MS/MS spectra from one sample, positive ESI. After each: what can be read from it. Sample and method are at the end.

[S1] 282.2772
strong (>30%): 55.053 [C4H7+] 57.070 [C4H9+] 69.069 [C5H9+]
medium (5-30%): 55.017 [C3H3O+] 56.056 60.042 67.054 [C5H7+] 71.084 [C5H11+] 72.044 [C3H6NO+] 79.052 81.069 [C6H9+] 83.050 [C5H7O+] 83.084 [C6H11+] 84.051 86.057 91.058 93.070 [C7H9+] 97.063 [C6H9O+] 100.076 [C5H10NO+] 102.092 [C5H12NO+] 105.068 107.090 110.103 112.085 267.149
weak (<5%): 85.081 122.102 254.166
Annotation: Ion C18H36NO+, likely [M+H]+ of C18H35NO; structure open. Likely class: Fatty Acyls. tR 3.0 min.

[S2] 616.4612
strong (>30%): 57.069 [C4H9+] 71.085 [C5H11+] 89.061 [C4H9O2+] 133.083
medium (5-30%): 72.090 73.064 [C4H9O+] 85.102 [C6H13+] 87.042 115.074 [C6H11O2+] 141.164 [C10H21+] 442.033 560.291
weak (<5%): 74.067 88.047 97.104 117.087 133.942 134.094 467.258 468.266 487.201
Annotation: Ion C30H66NO11+, likely [M+NH4]+ of C30H62O11; structure open. Likely class: Organooxygen compounds. tR 2.3 min.
Ranked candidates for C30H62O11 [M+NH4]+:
  CCCCCCCCCCOCCOCCOCCOCCOCCOCCOCCOCCOCCOCCO: 46%
  not listed: 54%

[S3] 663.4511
strong (>30%): 495.265 [C30H40O4P+] 551.327 [C34H48O4P+] 607.388 [C38H56O4P+ (C4H8 lost)] 663.452 [C42H64O4P+ (precursor)]
medium (5-30%): 155.079 439.207 496.272 552.333 608.396 609.394
weak (<5%): 189.167 325.272 327.079 383.130 438.138 440.226 495.903 553.689 607.239 607.506 607.781 608.043 608.273 608.933 610.407 659.860 661.026
Annotation: Tentative: Tris(2,4-di-tert-butylphenyl)phosphate (C42H63O4P, [M+H]+), CC(C)(C)c1ccc(OP(=O)(Oc2ccc(C(C)(C)C)cc2C(C)(C)C)Oc2ccc(C(C)(C)C)cc2C(C)(C)C)c(C(C)(C)C)c1, or a close isomer. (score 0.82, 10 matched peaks). tR 3.8 min.

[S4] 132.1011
strong (>30%): 58.065 [C3H8N+ (C3H6O2 lost)] 59.073 60.079 [C3H10N+ (C3H4O2 lost)] 73.026 79.054 [C6H7+ (2 H2O + NH3 lost)] 132.102 [C6H14NO2+ (precursor)]
medium (5-30%): 55.054 [C4H7+ (C2H7NO2 lost)] 60.069 65.038 [C5H5+ (CH9NO2 lost)] 67.053 [C5H7+ (CH7NO2 lost)] 74.060 [C3H8NO+ (C3H6O lost)] 77.038 78.031 91.054 92.057 93.069 103.052 105.068 107.046 115.051 117.063 118.078 119.079
weak (<5%): 64.925 66.044
Annotation: Ion formula C6H14NO2+; adduct and structure open. tR 1.5 min.
Ranked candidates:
  (2-hydroxy-3-oxopropyl)-trimethylazanium, C[N+](C)(C)CC(O)C=O as [M]+: 18%
  Beta-alanine betaine, C[N+](C)(C)CCC(=O)[O-] as [M+H]+: 14%
  not listed: 68%

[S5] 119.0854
strong (>30%): 65.038 [C5H5+ (C4H6 lost)] 77.037 [C6H5+ (C3H6 lost)] 91.055 [C7H7+ (C2H4 lost)] 119.084 [C9H11+ (precursor)]
medium (5-30%): 51.022 [C4H3+ (C5H8 lost)] 67.029 67.052 79.056 80.054 81.068 90.906 92.056 93.066 94.039 104.058 105.063 115.057 117.073
weak (<5%): 75.055
Annotation: Ion formula C9H11+; adduct and structure open. tR 2.1 min.

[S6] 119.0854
strong (>30%): 51.023 [C4H3+ (C5H8 lost)] 65.040 [C5H5+ (C4H6 lost)] 77.038 [C6H5+ (C3H6 lost)]
medium (5-30%): 50.014 59.066 63.021 [C5H3+ (C4H8 lost)] 67.028 76.030 78.042 91.055 [C7H7+ (C2H4 lost)] 92.896
weak (<5%): 62.927
Annotation: Ion formula C9H11+; adduct and structure open. tR 2.1 min.

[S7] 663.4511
strong (>30%): 551.331 [C34H48O4P+] 607.392 [C38H56O4P+ (C4H8 lost)] 608.394 663.455 [C42H64O4P+ (precursor)]
medium (5-30%): 495.266 [C30H40O4P+] 552.330 609.397
weak (<5%): 57.069 383.134 439.206 [C26H32O4P+] 496.268
Annotation: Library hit: Tris(2,4-di-tert-butylphenyl)phosphate; C42H63O4P; [M+H]+; CC(C)(C)c1ccc(OP(=O)(Oc2ccc(C(C)(C)C)cc2C(C)(C)C)Oc2ccc(C(C)(C)C)cc2C(C)(C)C)c(C(C)(C)C)c1. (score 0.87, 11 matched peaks). tR 3.7 min.

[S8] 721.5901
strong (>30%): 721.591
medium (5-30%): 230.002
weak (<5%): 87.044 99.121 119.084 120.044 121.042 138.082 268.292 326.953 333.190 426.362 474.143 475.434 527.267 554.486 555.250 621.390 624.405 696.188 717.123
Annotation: No confident match or formula. tR 3.6 min.

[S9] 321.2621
strong (>30%): 71.085 [C5H11+] 89.059
medium (5-30%): 57.069 [C4H9+] 73.062 83.085 [C6H11+] 85.101 [C6H13+] 91.054 [C7H7+] 129.987 133.085 151.094 195.124
weak (<5%): 69.069 [C5H9+] 81.067 90.061 120.967 134.090 155.107 [C9H15O2+] 212.047 250.069 263.246
Annotation: Ion C17H37O5+, likely [M+H]+ of C17H36O5; structure open. tR 2.3 min.
Ranked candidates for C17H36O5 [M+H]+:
  2-[2-[2-(2-nonoxyethoxy)ethoxy]ethoxy]ethanol, CCCCCCCCCOCCOCCOCCOCCO: 30%
  2-[2-[2-[2-(7-methyloctoxy)ethoxy]ethoxy]ethoxy]ethanol, CC(C)CCCCCCOCCOCCOCCOCCO: 4%
  not listed: 66%

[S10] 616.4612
strong (>30%): 616.466 [C30H66NO11+ (precursor)]
medium (5-30%): 89.063 133.084 [C6H13O3+] 177.112 [C8H17O4+] 229.215 [C14H29O2+] 599.426
weak (<5%): 85.104 97.100 [C7H13+] 175.095 [C8H15O4+] 205.136 273.315 599.455 600.447 601.436 602.378
Annotation: Ion C30H66NO11+, likely [M+NH4]+ of C30H62O11; structure open. Likely class: Organooxygen compounds. tR 2.3 min.
Ranked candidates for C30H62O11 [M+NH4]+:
  CCCCCCCCCCOCCOCCOCCOCCOCCOCCOCCOCCOCCOCCO: 46%
  not listed: 54%

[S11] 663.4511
strong (>30%): 551.330 [C34H48O4P+] 607.392 [C38H56O4P+ (C4H8 lost)] 608.395 663.455 [C42H64O4P+ (precursor)]
medium (5-30%): 439.200 [C26H32O4P+] 495.266 [C30H40O4P+] 552.325 609.394
weak (<5%): 57.068 496.264 553.324
Annotation: Level 2: Tris(2,4-di-tert-butylphenyl)phosphate | C42H63O4P | [M+H]+ | CC(C)(C)c1ccc(OP(=O)(Oc2ccc(C(C)(C)C)cc2C(C)(C)C)Oc2ccc(C(C)(C)C)cc2C(C)(C)C)c(C(C)(C)C)c1. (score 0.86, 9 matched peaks). tR 3.8 min.

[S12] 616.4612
strong (>30%): 89.060 [C4H9O2+] 133.087 [C6H13O3+] 177.111 [C8H17O4+]
medium (5-30%): 57.071 [C4H9+] 71.084 [C5H11+] 73.066 [C4H9O+] 85.100 [C6H13+] 87.045 [C4H7O2+] 90.061 99.114 117.092 [C6H13O2+] 135.101 [C6H15O3+] 141.160 175.094 185.184 221.134 223.158 229.217 [C14H29O2+] 230.228 231.222 273.241 [C16H33O3+] 274.237 [C15H32NO3+] 353.222 592.077 599.430 [C30H63O11+ (NH3 lost)] 600.443 616.461 [C30H66NO11+ (precursor)]
weak (<5%): 134.082
Annotation: Ion C30H66NO11+, likely [M+NH4]+ of C30H62O11; structure open. Likely class: Organooxygen compounds. tR 2.3 min.
Ranked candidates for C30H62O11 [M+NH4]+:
  CCCCCCCCCCOCCOCCOCCOCCOCCOCCOCCOCCOCCOCCO: 46%
  not listed: 54%

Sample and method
Source: Antarctic bacteria
Instrument: Agilent QTOF
Treatment: sodium nitroprusside (SNP)
Project: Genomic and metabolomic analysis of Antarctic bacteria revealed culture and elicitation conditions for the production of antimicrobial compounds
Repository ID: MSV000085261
